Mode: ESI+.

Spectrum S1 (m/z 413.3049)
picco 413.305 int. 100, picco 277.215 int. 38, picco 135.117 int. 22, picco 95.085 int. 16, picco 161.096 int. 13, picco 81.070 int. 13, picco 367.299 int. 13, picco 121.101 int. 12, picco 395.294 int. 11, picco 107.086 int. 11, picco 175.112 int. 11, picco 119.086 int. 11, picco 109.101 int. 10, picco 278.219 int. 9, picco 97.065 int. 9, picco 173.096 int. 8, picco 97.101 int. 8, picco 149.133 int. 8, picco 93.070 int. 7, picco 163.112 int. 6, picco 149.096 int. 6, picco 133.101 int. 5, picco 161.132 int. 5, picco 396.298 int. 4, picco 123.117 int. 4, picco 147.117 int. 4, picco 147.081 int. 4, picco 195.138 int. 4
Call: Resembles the [M+H]+ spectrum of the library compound (CC(CCC(=O)O)C1CCC2C3=CC=C4CC(=O)CCC4(C)C3CCC21C, m/z 371.2581); the precursor differs by +C3H6. So [M+H]+ of C27H40O3. The scaffold is a hypothesis. RT = 5.6 min.
Annotated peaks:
  m/z 413.305 C27H41O3+ precursor
  m/z 395.294 C27H39O2+ loss of H2O
  m/z 277.215 C18H29O2+
  m/z 195.138 C12H19O2+
  m/z 175.112 C12H15O+
  m/z 173.096 C12H13O+
  m/z 163.112 C11H15O+
  m/z 161.132 C12H17+
  m/z 161.096 C11H13O+
  m/z 149.133 C11H17+
  m/z 149.096 C10H13O+
  m/z 147.117 C11H15+
  m/z 147.081 C10H11O+
  m/z 135.117 C10H15+
  m/z 133.101 C10H13+
  m/z 121.101 C9H13+
  m/z 119.086 C9H11+
  m/z 107.086 C8H11+
  m/z 97.065 C6H9O+
  m/z 95.085 C7H11+

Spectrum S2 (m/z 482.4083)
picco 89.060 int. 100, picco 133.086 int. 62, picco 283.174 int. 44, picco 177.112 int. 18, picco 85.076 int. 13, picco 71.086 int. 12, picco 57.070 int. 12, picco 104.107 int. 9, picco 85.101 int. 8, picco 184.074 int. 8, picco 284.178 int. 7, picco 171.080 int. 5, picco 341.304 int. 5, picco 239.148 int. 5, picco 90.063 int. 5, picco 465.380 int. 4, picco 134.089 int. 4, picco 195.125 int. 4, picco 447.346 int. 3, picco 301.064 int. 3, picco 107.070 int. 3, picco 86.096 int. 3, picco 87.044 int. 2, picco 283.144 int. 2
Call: C25H56NO7+; most likely C25H52O7 as [M+NH4]+. No structure assigned. RT = 5.6 min.
Possible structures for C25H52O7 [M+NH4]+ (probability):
  CCCCCCCCCCCCCOCCOCCOCCOCCOCCOCCO, p=0.50
  not listed, p=0.50
Annotated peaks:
  m/z 465.380 C25H53O7+ loss of NH3
  m/z 283.174 C12H27O7+
  m/z 239.148 C10H23O6+
  m/z 85.101 C6H13+
  m/z 71.086 C5H11+
  m/z 57.070 C4H9+

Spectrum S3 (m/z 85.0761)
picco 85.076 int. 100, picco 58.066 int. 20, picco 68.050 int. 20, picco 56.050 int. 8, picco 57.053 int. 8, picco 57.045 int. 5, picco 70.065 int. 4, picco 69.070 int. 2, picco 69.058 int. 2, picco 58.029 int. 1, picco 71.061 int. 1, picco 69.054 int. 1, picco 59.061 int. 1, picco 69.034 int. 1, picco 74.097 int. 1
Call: The ion is C4H9N2+. RT = 5.6 min.
Annotated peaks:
  m/z 85.076 C4H9N2+ precursor
  m/z 71.061 C3H7N2+ loss of CH2
  m/z 68.050 C4H6N+ loss of NH3
  m/z 58.066 C3H8N+ loss of HCN
  m/z 57.045 C2H5N2+ loss of C2H4
  m/z 56.050 C3H6N+ loss of CH3N

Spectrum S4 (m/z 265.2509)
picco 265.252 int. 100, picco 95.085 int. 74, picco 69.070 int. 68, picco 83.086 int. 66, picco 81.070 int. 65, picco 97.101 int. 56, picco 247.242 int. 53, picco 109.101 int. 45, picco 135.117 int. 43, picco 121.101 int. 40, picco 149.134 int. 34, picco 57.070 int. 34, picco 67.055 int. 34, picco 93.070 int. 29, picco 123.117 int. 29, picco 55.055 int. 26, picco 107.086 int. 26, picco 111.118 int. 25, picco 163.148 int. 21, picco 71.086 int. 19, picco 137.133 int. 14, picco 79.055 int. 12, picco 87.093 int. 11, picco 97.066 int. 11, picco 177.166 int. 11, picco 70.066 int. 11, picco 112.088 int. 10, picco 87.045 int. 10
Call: The ion is best explained as C18H33O+. RT = 5.7 min.
Annotated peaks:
  m/z 265.252 C18H33O+ precursor
  m/z 247.242 C18H31+ loss of H2O
  m/z 163.148 C12H19+
  m/z 137.133 C10H17+
  m/z 135.117 C10H15+
  m/z 123.117 C9H15+
  m/z 121.101 C9H13+
  m/z 109.101 C8H13+
  m/z 107.086 C8H11+
  m/z 97.101 C7H13+
  m/z 97.066 C6H9O+
  m/z 95.085 C7H11+
  m/z 93.070 C7H9+
  m/z 83.086 C6H11+
  m/z 81.070 C6H9+
  m/z 79.055 C6H7+
  m/z 71.086 C5H11+
  m/z 69.070 C5H9+
  m/z 67.055 C5H7+
  m/z 57.070 C4H9+
  m/z 55.055 C4H7+

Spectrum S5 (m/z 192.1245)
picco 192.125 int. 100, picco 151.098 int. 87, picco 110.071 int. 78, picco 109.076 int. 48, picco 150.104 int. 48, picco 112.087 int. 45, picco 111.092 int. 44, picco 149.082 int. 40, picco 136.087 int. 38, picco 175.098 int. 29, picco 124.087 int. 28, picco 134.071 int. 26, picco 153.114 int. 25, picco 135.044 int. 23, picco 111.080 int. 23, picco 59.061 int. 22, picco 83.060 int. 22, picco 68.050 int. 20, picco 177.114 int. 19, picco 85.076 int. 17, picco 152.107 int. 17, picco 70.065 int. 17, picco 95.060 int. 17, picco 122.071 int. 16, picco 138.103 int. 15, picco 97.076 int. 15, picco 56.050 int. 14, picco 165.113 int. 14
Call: The ion is C9H14N5+. RT = 5.7 min.
Annotated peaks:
  m/z 192.125 C9H14N5+ precursor
  m/z 175.098 C9H11N4+ loss of NH3
  m/z 165.113 C8H13N4+ loss of HCN
  m/z 153.114 C7H13N4+ loss of C2HN
  m/z 151.098 C7H11N4+ loss of C2H3N
  m/z 149.082 C7H9N4+ loss of C2H5N
  m/z 138.103 C7H12N3+ loss of C2H2N2
  m/z 136.087 C7H10N3+ loss of C2H4N2
  m/z 134.071 C7H8N3+ loss of C2H6N2
  m/z 124.087 C6H10N3+ loss of C3H4N2
  m/z 122.071 C6H8N3+ loss of C3H6N2
  m/z 112.087 C5H10N3+ loss of C4H4N2
  m/z 111.092 C6H11N2+ loss of C3H3N3
  m/z 110.071 C5H8N3+ loss of C4H6N2
  m/z 109.076 C6H9N2+ loss of C3H5N3
  m/z 97.076 C5H9N2+ loss of C4H5N3
  m/z 95.060 C5H7N2+ loss of C4H7N3
  m/z 85.076 C4H9N2+
  m/z 83.060 C4H7N2+
  m/z 70.065 C4H8N+
  m/z 68.050 C4H6N+
  m/z 59.061 C2H7N2+
  m/z 56.050 C3H6N+

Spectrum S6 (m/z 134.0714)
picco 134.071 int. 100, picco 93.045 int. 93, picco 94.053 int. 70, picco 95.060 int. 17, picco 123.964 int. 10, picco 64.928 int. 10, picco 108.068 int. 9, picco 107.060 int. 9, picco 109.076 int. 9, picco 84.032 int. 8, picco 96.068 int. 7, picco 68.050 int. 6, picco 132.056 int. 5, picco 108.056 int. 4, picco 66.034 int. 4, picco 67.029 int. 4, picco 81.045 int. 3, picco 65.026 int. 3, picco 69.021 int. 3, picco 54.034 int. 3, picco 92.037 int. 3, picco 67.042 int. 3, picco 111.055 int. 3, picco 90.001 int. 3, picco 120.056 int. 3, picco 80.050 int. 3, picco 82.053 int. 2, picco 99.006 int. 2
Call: The ion is C7H8N3+. RT = 5.7 min.
Annotated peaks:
  m/z 134.071 C7H8N3+ precursor
  m/z 108.068 C6H8N2+•
  m/z 108.056 C5H6N3+ loss of C2H2
  m/z 107.060 C6H7N2+ loss of HCN
  m/z 95.060 C5H7N2+ loss of C2HN
  m/z 94.053 C5H6N2+•
  m/z 93.045 C5H5N2+ loss of C2H3N
  m/z 68.050 C4H6N+ loss of C3H2N2
  m/z 67.029 C3H3N2+ loss of C4H5N
  m/z 66.034 C4H4N+ loss of C3H4N2

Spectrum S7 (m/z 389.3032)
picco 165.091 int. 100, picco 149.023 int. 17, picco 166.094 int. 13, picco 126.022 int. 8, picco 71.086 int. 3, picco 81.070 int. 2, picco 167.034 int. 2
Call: C25H41O3+; most likely C25H40O3 as [M+H]+. No structure assigned. RT = 5.7 min.
Possible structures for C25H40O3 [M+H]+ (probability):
  CC(=O)C(C)CCCC(C)CCCC1(C)CCc2c(C)c(O)c(C)c(C)c2O1, p=0.45
  CCCCCCCCCCC1(C)CCc2c(C)c(OC(C)=O)c(C)c(C)c2O1, p=0.04
  Cc1c(C)c2c(c(C)c1O)CCC(C)(CCCC(C)CCCC(C)CC=O)O2 (in silico), p=0.03
  not listed, p=0.48
Annotated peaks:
  m/z 165.091 C10H13O2+
  m/z 149.023 C8H5O3+

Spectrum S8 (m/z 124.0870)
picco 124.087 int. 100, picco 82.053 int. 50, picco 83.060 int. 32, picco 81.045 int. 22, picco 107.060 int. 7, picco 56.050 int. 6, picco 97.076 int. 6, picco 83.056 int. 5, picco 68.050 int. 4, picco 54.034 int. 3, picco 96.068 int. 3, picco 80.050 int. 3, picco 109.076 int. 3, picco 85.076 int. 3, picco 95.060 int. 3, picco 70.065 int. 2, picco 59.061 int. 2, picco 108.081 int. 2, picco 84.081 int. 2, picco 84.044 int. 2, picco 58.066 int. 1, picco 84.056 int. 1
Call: The ion is C6H10N3+. RT = 5.8 min.
Annotated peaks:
  m/z 124.087 C6H10N3+ precursor
  m/z 107.060 C6H7N2+ loss of NH3
  m/z 97.076 C5H9N2+ loss of HCN
  m/z 95.060 C5H7N2+ loss of CH3N
  m/z 85.076 C4H9N2+ loss of C2HN
  m/z 83.060 C4H7N2+ loss of C2H3N
  m/z 81.045 C4H5N2+ loss of C2H5N
  m/z 80.050 C5H6N+ loss of CH4N2
  m/z 70.065 C4H8N+ loss of C2H2N2
  m/z 68.050 C4H6N+ loss of C2H4N2
  m/z 59.061 C2H7N2+ loss of C4H3N
  m/z 56.050 C3H6N+ loss of C3H4N2
  m/z 54.034 C3H4N+ loss of C3H6N2

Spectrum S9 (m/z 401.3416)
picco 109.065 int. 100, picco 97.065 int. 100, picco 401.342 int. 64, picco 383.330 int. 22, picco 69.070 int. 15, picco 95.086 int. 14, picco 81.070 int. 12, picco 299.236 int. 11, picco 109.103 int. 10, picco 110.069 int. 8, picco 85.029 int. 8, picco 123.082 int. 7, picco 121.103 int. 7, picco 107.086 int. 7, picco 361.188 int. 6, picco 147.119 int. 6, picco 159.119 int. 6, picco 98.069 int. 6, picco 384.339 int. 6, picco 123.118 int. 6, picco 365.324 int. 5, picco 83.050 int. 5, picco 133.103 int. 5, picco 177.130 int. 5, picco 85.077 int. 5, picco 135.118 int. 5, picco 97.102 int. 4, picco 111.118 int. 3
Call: C27H45O2+; most likely C27H44O2 as [M+H]+. No structure assigned. RT = 5.8 min.
Possible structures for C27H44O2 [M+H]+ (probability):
  CC(C)CC(O)CC(C)C1CCC2C3CCC4=CC(=O)CCC4(C)C3CCC12C, p=0.32
  3-oxocholest-4-en-26-ol, CC(CO)CCCC(C)C1CCC2C3CCC4=CC(=O)CCC4(C)C3CCC12C, p=0.08
  25-Hydroxycholest-4-en-3-one, CC(CCCC(C)(C)O)C1CCC2C3CCC4=CC(=O)CCC4(C)C3CCC12C, p=0.06
  CC(C)CCC(O)C(C)C1CCC2C3CCC4=CC(=O)CCC4(C)C3CCC12C, p=0.05
  CC(C)C(O)CCC(C)C1CCC2C3CCC4=CC(=O)CCC4(C)C3CCC12C (in silico), p=0.03
  not listed, p=0.46
Annotated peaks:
  m/z 401.342 C27H45O2+ precursor
  m/z 383.330 C27H43O+ loss of H2O
  m/z 299.236 C21H31O+
  m/z 109.065 C7H9O+
  m/z 107.086 C8H11+
  m/z 97.102 C7H13+
  m/z 97.065 C6H9O+
  m/z 95.086 C7H11+
  m/z 85.029 C4H5O2+
  m/z 83.050 C5H7O+
  m/z 81.070 C6H9+
  m/z 69.070 C5H9+

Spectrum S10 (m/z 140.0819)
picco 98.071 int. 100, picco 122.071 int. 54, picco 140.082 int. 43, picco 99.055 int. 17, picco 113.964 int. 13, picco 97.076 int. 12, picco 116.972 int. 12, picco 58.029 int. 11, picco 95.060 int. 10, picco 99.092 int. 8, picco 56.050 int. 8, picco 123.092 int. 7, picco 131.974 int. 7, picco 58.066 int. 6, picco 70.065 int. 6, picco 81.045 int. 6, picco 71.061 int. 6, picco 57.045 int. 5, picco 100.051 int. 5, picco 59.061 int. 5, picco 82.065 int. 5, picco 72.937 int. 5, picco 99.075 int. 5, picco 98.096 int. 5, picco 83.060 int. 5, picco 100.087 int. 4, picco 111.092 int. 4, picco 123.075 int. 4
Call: The ion is C6H10N3O+. RT = 5.8 min.
Annotated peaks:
  m/z 140.082 C6H10N3O+ precursor
  m/z 122.071 C6H8N3+ loss of H2O
  m/z 100.051 C3H6N3O+ loss of C3H4
  m/z 99.055 C4H7N2O+ loss of C2H3N
  m/z 98.071 C4H8N3+ loss of C2H2O
  m/z 97.076 C5H9N2+ loss of HNCO
  m/z 95.060 C5H7N2+ loss of CH3NO
  m/z 83.060 C4H7N2+ loss of C2H3NO
  m/z 82.065 C5H8N+ loss of CH2N2O
  m/z 81.045 C4H5N2+ loss of C2H5NO
  m/z 71.061 C3H7N2+ loss of C3H3NO
  m/z 70.065 C4H8N+ loss of C2H2N2O
  m/z 59.061 C2H7N2+ loss of C4H3NO
  m/z 58.066 C3H8N+ loss of C3H2N2O
  m/z 58.029 C2H4NO+ loss of C4H6N2
  m/z 57.045 C2H5N2+ loss of C4H5NO
  m/z 56.050 C3H6N+ loss of C3H4N2O

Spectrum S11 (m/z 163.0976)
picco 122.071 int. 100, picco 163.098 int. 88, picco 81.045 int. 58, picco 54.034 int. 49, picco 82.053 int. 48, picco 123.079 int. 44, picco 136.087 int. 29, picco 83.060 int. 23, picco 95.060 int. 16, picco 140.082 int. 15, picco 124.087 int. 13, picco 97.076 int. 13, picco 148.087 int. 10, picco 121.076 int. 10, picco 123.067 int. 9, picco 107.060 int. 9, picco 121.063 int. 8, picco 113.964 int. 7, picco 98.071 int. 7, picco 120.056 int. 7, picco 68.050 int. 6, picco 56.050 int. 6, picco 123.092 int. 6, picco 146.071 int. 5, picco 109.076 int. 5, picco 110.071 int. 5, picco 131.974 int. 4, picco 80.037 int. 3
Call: The ion is C8H11N4+. RT = 5.9 min.
Annotated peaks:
  m/z 163.098 C8H11N4+ precursor
  m/z 146.071 C8H8N3+ loss of NH3
  m/z 136.087 C7H10N3+ loss of HCN
  m/z 124.087 C6H10N3+ loss of C2HN
  m/z 123.092 C7H11N2+ loss of CN2
  m/z 123.079 C6H9N3+•
  m/z 123.067 C5H7N4+ loss of C3H4
  m/z 122.071 C6H8N3+ loss of C2H3N
  m/z 121.076 C7H9N2+ loss of CH2N2
  m/z 120.056 C6H6N3+ loss of C2H5N
  m/z 110.071 C5H8N3+ loss of C3H3N
  m/z 109.076 C6H9N2+ loss of C2H2N2
  m/z 107.060 C6H7N2+ loss of C2H4N2
  m/z 98.071 C4H8N3+ loss of C4H3N
  m/z 97.076 C5H9N2+ loss of C3H2N2
  m/z 95.060 C5H7N2+ loss of C3H4N2
  m/z 83.060 C4H7N2+ loss of C4H4N2
  m/z 81.045 C4H5N2+ loss of C4H6N2
  m/z 68.050 C4H6N+ loss of C4H5N3
  m/z 56.050 C3H6N+
  m/z 54.034 C3H4N+

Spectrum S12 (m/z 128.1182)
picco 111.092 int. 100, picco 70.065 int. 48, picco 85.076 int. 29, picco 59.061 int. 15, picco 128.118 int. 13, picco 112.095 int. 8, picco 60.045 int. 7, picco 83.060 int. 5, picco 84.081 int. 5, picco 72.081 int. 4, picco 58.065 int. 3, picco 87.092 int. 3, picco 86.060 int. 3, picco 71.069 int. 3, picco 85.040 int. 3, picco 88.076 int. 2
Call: The ion is C6H14N3+. RT = 5.9 min.
Possible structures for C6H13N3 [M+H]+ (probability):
  2-(2-methyl-4,5-dihydroimidazol-1-yl)ethanamine, CC1=NCCN1CCN, p=0.10
  not listed, p=0.90
Annotated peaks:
  m/z 128.118 C6H14N3+ precursor
  m/z 111.092 C6H11N2+ loss of NH3
  m/z 85.076 C4H9N2+ loss of C2H5N
  m/z 84.081 C5H10N+ loss of CH4N2
  m/z 83.060 C4H7N2+ loss of C2H7N
  m/z 70.065 C4H8N+ loss of C2H6N2
  m/z 59.061 C2H7N2+ loss of C4H7N

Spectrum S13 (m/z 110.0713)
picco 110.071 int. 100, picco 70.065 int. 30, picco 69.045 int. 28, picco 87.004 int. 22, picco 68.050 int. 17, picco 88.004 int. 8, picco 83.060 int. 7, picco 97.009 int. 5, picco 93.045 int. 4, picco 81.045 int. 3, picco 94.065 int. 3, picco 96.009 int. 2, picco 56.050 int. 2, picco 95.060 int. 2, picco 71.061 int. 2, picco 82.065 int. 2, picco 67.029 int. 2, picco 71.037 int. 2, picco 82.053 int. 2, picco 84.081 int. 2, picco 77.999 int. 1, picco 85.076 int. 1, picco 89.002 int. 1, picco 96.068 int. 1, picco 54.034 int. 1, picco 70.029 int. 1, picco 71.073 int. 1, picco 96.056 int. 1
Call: The ion is C5H8N3+. RT = 5.9 min.
Annotated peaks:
  m/z 110.071 C5H8N3+ precursor
  m/z 93.045 C5H5N2+ loss of NH3
  m/z 83.060 C4H7N2+ loss of HCN
  m/z 81.045 C4H5N2+ loss of CH3N
  m/z 71.061 C3H7N2+ loss of C2HN
  m/z 70.065 C4H8N+ loss of CN2
  m/z 69.045 C3H5N2+ loss of C2H3N
  m/z 68.050 C4H6N+ loss of CH2N2
  m/z 67.029 C3H3N2+ loss of C2H5N
  m/z 56.050 C3H6N+ loss of C2H2N2
  m/z 54.034 C3H4N+ loss of C2H4N2

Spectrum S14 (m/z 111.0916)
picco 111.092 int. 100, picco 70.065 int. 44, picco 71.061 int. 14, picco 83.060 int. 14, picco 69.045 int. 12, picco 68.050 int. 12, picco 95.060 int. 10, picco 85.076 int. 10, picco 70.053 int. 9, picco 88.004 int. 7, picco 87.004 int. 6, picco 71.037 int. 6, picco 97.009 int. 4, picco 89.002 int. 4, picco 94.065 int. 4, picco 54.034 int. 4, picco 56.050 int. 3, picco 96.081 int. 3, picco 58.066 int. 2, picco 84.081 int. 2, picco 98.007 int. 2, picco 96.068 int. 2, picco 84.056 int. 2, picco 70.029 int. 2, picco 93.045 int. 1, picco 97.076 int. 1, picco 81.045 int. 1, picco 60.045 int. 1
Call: The ion is C6H11N2+. RT = 5.9 min.
Annotated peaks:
  m/z 111.092 C6H11N2+ precursor
  m/z 95.060 C5H7N2+ loss of CH4
  m/z 94.065 C6H8N+ loss of NH3
  m/z 85.076 C4H9N2+ loss of C2H2
  m/z 84.081 C5H10N+ loss of HCN
  m/z 83.060 C4H7N2+ loss of C2H4
  m/z 71.061 C3H7N2+ loss of C3H4
  m/z 70.065 C4H8N+ loss of C2H3N
  m/z 69.045 C3H5N2+ loss of C3H6
  m/z 68.050 C4H6N+ loss of C2H5N
  m/z 58.066 C3H8N+ loss of C3H3N
  m/z 56.050 C3H6N+ loss of C3H5N
  m/z 54.034 C3H4N+ loss of C3H7N

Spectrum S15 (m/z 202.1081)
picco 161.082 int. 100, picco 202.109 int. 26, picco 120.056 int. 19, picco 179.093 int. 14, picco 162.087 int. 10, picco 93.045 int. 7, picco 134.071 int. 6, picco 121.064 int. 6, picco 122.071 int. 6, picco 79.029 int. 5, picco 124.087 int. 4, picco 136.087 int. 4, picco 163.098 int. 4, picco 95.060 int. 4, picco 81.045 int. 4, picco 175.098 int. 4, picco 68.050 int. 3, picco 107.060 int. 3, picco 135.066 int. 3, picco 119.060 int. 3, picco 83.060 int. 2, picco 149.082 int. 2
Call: The ion is C10H12N5+. RT = 5.9 min.
Annotated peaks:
  m/z 202.109 C10H12N5+ precursor
  m/z 163.098 C8H11N4+ loss of C2HN
  m/z 161.082 C8H9N4+ loss of C2H3N
  m/z 136.087 C7H10N3+ loss of C3H2N2
  m/z 134.071 C7H8N3+ loss of C3H4N2
  m/z 124.087 C6H10N3+ loss of C4H2N2
  m/z 122.071 C6H8N3+ loss of C4H4N2
  m/z 120.056 C6H6N3+ loss of C4H6N2
  m/z 95.060 C5H7N2+
  m/z 93.045 C5H5N2+
  m/z 79.029 C4H3N2+

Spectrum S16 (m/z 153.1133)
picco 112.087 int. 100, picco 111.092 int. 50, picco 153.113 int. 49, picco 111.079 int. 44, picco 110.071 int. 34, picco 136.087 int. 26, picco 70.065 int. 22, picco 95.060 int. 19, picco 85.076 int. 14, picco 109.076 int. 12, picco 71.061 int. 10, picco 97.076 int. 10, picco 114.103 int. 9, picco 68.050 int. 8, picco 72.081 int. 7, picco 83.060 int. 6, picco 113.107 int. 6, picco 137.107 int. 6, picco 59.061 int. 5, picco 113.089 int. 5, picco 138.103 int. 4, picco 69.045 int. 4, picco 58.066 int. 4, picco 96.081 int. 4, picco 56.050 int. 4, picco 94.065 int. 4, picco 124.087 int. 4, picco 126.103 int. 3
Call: The ion is C7H13N4+. RT = 5.9 min.
Annotated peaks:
  m/z 153.113 C7H13N4+ precursor
  m/z 136.087 C7H10N3+ loss of NH3
  m/z 114.103 C5H12N3+ loss of C2HN
  m/z 113.107 C6H13N2+ loss of CN2
  m/z 112.087 C5H10N3+ loss of C2H3N
  m/z 111.092 C6H11N2+ loss of CH2N2
  m/z 110.071 C5H8N3+ loss of C2H5N
  m/z 109.076 C6H9N2+ loss of CH4N2
  m/z 97.076 C5H9N2+ loss of C2H4N2
  m/z 95.060 C5H7N2+ loss of C2H6N2
  m/z 85.076 C4H9N2+ loss of C3H4N2
  m/z 83.060 C4H7N2+ loss of C3H6N2
  m/z 72.081 C4H10N+ loss of C3H3N3
  m/z 71.061 C3H7N2+ loss of C4H6N2
  m/z 70.065 C4H8N+ loss of C3H5N3
  m/z 69.045 C3H5N2+ loss of C4H8N2
  m/z 68.050 C4H6N+ loss of C3H7N3
  m/z 59.061 C2H7N2+ loss of C5H6N2

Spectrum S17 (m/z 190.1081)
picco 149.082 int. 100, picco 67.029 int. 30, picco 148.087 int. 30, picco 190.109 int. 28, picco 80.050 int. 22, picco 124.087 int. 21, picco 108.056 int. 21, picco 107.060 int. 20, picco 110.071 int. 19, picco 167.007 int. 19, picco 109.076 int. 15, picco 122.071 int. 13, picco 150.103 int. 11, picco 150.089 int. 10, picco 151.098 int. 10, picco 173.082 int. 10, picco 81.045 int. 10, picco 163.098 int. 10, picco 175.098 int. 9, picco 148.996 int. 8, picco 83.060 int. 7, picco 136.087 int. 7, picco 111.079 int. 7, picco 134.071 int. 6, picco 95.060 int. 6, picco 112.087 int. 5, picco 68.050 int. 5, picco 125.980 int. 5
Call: The ion is C9H12N5+. RT = 6.0 min.
Annotated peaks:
  m/z 190.109 C9H12N5+ precursor
  m/z 173.082 C9H9N4+ loss of NH3
  m/z 163.098 C8H11N4+ loss of HCN
  m/z 151.098 C7H11N4+ loss of C2HN
  m/z 150.103 C8H12N3+ loss of CN2
  m/z 149.082 C7H9N4+ loss of C2H3N
  m/z 148.087 C8H10N3+ loss of CH2N2
  m/z 136.087 C7H10N3+ loss of C2H2N2
  m/z 134.071 C7H8N3+ loss of C2H4N2
  m/z 124.087 C6H10N3+ loss of C3H2N2
  m/z 122.071 C6H8N3+ loss of C3H4N2
  m/z 112.087 C5H10N3+ loss of C4H2N2
  m/z 110.071 C5H8N3+ loss of C4H4N2
  m/z 109.076 C6H9N2+ loss of C3H3N3
  m/z 108.056 C5H6N3+ loss of C4H6N2
  m/z 107.060 C6H7N2+ loss of C3H5N3
  m/z 95.060 C5H7N2+ loss of C4H5N3
  m/z 83.060 C4H7N2+
  m/z 81.045 C4H5N2+
  m/z 80.050 C5H6N+
  m/z 68.050 C4H6N+
  m/z 67.029 C3H3N2+

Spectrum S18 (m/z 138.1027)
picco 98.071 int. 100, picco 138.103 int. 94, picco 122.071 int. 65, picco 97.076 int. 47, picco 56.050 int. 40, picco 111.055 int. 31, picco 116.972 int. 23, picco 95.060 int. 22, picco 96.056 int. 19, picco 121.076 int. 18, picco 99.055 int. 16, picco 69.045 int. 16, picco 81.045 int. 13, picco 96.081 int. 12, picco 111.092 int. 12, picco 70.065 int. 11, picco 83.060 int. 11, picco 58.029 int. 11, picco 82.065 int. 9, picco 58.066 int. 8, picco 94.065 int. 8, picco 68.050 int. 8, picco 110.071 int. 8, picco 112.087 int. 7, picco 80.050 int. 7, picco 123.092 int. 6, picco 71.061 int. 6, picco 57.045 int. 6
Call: The ion is C7H12N3+. RT = 6.0 min.
Annotated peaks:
  m/z 138.103 C7H12N3+ precursor
  m/z 122.071 C6H8N3+ loss of CH4
  m/z 121.076 C7H9N2+ loss of NH3
  m/z 112.087 C5H10N3+ loss of C2H2
  m/z 111.092 C6H11N2+ loss of HCN
  m/z 110.071 C5H8N3+ loss of C2H4
  m/z 98.071 C4H8N3+ loss of C3H4
  m/z 97.076 C5H9N2+ loss of C2H3N
  m/z 96.081 C6H10N+ loss of CH2N2
  m/z 96.056 C4H6N3+ loss of C3H6
  m/z 95.060 C5H7N2+ loss of C2H5N
  m/z 94.065 C6H8N+ loss of CH4N2
  m/z 83.060 C4H7N2+ loss of C3H5N
  m/z 82.065 C5H8N+ loss of C2H4N2
  m/z 81.045 C4H5N2+ loss of C3H7N
  m/z 80.050 C5H6N+ loss of C2H6N2
  m/z 71.061 C3H7N2+ loss of C4H5N
  m/z 70.065 C4H8N+ loss of C3H4N2
  m/z 69.045 C3H5N2+ loss of C4H7N
  m/z 68.050 C4H6N+ loss of C3H6N2
  m/z 58.066 C3H8N+ loss of C4H4N2
  m/z 57.045 C2H5N2+ loss of C5H7N
  m/z 56.050 C3H6N+ loss of C4H6N2

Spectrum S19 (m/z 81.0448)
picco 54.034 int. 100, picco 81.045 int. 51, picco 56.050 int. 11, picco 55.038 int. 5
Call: C4H5N2+; most likely C4H4N2 as [M+H]+. No structure assigned. RT = 6.1 min.
Possible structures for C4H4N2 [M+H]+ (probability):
  Pyrimidine, c1cncnc1, p=0.30
  Pyrazine, c1cnccn1, p=0.26
  Pyridazine, c1ccnnc1, p=0.07
  not listed, p=0.37
Annotated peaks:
  m/z 81.045 C4H5N2+ precursor
  m/z 54.034 C3H4N+ loss of HCN

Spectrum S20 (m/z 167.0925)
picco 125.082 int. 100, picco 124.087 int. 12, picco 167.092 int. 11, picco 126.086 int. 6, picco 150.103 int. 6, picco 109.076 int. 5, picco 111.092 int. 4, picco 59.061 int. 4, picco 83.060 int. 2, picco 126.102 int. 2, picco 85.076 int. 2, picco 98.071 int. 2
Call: C7H11N4O+; most likely C7H10N4O as [M+H]+. No structure assigned. RT = 6.1 min.
Possible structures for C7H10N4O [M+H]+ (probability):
  CC(=O)Nc1nc(C)nc(C)n1 (in silico), p=0.06
  CC(=O)Nc1nnc(C)c(C)n1 (in silico), p=0.05
  N-[6-(methylamino)pyrimidin-4-yl]acetamide, CNc1cc(NC(C)=O)ncn1, p=0.04
  not listed, p=0.85
Annotated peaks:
  m/z 167.092 C7H11N4O+ precursor
  m/z 125.082 C5H9N4+ loss of C2H2O
  m/z 124.087 C6H10N3+ loss of HNCO
  m/z 111.092 C6H11N2+ loss of CN2O
  m/z 109.076 C6H9N2+ loss of CH2N2O

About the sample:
Organism or sample type: Mus musculus
Mass spectrometer: Q Exactive
Sample: health: healthy; material: feces; method: RPLC positive mode Q Exactive; medium: high-fat diet; genotype: Ldlr knockout; treatment: air (control); time: age 14 weeks
Title: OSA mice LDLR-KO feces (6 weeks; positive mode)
